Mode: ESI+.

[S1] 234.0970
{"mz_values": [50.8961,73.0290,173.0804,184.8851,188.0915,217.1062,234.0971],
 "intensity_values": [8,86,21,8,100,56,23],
 "ann": ["","C3H5O2+","C8H13O4+ loss of CH3NO2","","C8H14NO4+ loss of CH2O2","","precursor"]}
Call: The ion is C9H16NO6+. Class: Carboxylic acids and derivatives. (p = 0.99). RT = 23.2 min Energy setting: 30.
Chance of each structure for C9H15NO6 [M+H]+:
- 0.42 2-[bis(2-formyloxyethyl)amino]ethyl formate, O=COCCN(CCOC=O)CCOC=O
- 0.05 3-[bis(2-formyloxyethyl)amino]propanoic acid, O=COCCN(CCOC=O)CCC(=O)O
- 0.04 3-[bis(2-carboxyethyl)amino]propanoic acid, O=C(O)CCN(CCC(=O)O)CCC(=O)O
- 0.49 something else

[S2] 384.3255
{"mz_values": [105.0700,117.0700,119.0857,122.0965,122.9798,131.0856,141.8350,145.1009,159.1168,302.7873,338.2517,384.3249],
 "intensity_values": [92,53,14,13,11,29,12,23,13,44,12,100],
 "ann": ["C8H9+","C9H9+","C9H11+","C8H12N+","","C10H11+","","C11H13+","C12H15+","","","precursor"]}
Call: The ion is C26H42NO+. (p = 0.99). RT = 23.3 min Energy setting: 30.

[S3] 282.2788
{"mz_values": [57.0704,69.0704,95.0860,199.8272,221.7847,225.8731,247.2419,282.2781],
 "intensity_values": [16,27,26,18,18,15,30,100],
 "ann": ["C4H9+","C5H9+","C7H11+","","","","C18H31+ loss of H2O + NH3","precursor"]}
Call: The ion is C18H36NO+. (p = 0.94). RT = 23.3 min Energy setting: 30.

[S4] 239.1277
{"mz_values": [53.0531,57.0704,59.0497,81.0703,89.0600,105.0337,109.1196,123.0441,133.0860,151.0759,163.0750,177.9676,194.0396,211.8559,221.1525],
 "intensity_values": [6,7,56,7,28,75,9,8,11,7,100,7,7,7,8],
 "ann": ["","C4H9+","C3H7O+","C6H9+","C4H9O2+","C7H5O+","","C7H7O2+","C6H13O3+","C9H11O2+ loss of C4H8O2","C10H11O2+ loss of C3H8O2","","","",""]}
Call: Ion C13H19O4+, likely [M+H]+ of C13H18O4; structure open. (p = 0.95). RT = 23.3 min Energy setting: 30.
Chance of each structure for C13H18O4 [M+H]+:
- 0.14 2-[2-(2-methoxyethoxy)ethoxy]-1-phenylethanone, COCCOCCOCC(=O)c1ccccc1
- 0.09 1-(2-hydroxypropoxy)propan-2-yl benzoate, CC(O)COCC(C)OC(=O)c1ccccc1
- 0.77 something else

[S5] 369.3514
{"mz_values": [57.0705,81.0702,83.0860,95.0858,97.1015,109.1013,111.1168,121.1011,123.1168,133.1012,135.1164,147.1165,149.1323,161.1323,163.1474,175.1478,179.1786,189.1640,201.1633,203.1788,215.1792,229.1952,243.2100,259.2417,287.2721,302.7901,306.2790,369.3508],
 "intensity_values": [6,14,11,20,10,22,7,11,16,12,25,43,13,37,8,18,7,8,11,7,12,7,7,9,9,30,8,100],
 "ann": ["C4H9+","C6H9+","C6H11+","C7H11+","C7H13+","C8H13+","C8H15+","C9H13+","C9H15+","C10H13+","C10H15+","C11H15+","C11H17+","C12H17+","","C13H19+","","C14H21+","C15H21+","","C16H23+","C17H25+","","C19H31+","","","","precursor"]}
Call: The ion is C27H45+. Class: Steroids and steroid derivatives. (p = 0.93). RT = 23.3 min Energy setting: 30.
Chance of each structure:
- 0.05 5-beta-cholestan-3-beta,6-beta-diol, CC(C)CCCC(C)C1CCC2C3CC(O)C4CC(O)CCC4(C)C3CCC12C as [M+H-2H2O]+
- 0.05 Cholesterol, CC(C)CCCC(C)C1CCC2C3CC=C4CC(O)CCC4(C)C3CCC12C as [M+H-H2O]+
- 0.90 something else

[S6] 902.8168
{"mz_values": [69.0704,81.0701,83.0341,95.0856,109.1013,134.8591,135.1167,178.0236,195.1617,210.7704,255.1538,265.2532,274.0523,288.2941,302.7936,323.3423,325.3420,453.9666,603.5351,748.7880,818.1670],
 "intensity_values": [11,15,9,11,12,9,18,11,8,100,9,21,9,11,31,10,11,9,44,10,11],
 "ann": ["C5H9+","C6H9+","","C7H11+","C8H13+","","C10H15+","","","","","C18H33O+","","","","","","","C39H71O4+","",""]}
Call: Level 3: TG 54:3 | C57H104O6 | [M+NH4]+. RT = 23.2 min Energy setting: 30.

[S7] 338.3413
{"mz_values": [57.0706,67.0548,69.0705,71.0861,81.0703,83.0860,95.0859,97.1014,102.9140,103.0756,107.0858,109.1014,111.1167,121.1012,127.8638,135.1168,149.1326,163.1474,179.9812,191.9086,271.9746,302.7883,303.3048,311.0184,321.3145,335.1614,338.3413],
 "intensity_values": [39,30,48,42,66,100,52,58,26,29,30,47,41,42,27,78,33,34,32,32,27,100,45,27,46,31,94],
 "ann": ["C4H9+","C5H7+","C5H9+","C5H11+","C6H9+","C6H11+","C7H11+","C7H13+","","","C8H11+","C8H13+","C8H15+","C9H13+","","C10H15+","C11H17+","","","","","","C22H39+ loss of H2O + NH3","","","","precursor"]}
Call: The ion is C22H44NO+. (p = 1.00). RT = 23.4 min Energy setting: 30.

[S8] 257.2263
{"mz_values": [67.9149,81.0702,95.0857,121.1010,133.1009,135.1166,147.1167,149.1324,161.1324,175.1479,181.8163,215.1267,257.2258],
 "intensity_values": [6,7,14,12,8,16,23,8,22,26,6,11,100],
 "ann": ["","C6H9+","C7H11+","C9H13+","C10H13+","C10H15+","C11H15+","C11H17+","C12H17+ loss of C7H12","C13H19+ loss of C6H10","","","precursor"]}
Call: The ion is C19H29+. (p = 1.00). RT = 23.4 min Energy setting: 30.
Chance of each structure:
- 0.08 Androstane-3,17-diol, CC12CCC3C(CCC4CC(O)CCC43C)C1CCC2O as [M+H-2H2O]+
- 0.08 CC12CCCC1C1CC=C3CC(O)CCC3(C)C1CC2 as [M+H-H2O]+
- 0.08 CC12CCCC=C1CCC1C2CCC2(C)C(O)CCC12 as [M+H-H2O]+
- 0.76 something else

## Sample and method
Instrument: Thermo Q Exactive HF-X Orbitrap
Study design: Hep3B liver cells expressing wild type or I148M mutant PNPLA3 were grown with or without oleic acid to study effects on the cellular lipidome. The design crosses genotype with oleic acid supplementation, with three biological replicates and technical injections each.
Method: data-dependent MS2, positive mode
Run type: pooled QC
This injection: material: Hep3B Cells; chromatography: Reversed phase; Thermo Accucore C30 (150 x 2.1mm,2.6um)
Project: Hep3B PNPLA3 wild type and PNPLA3(I148M) lipidomics
Repository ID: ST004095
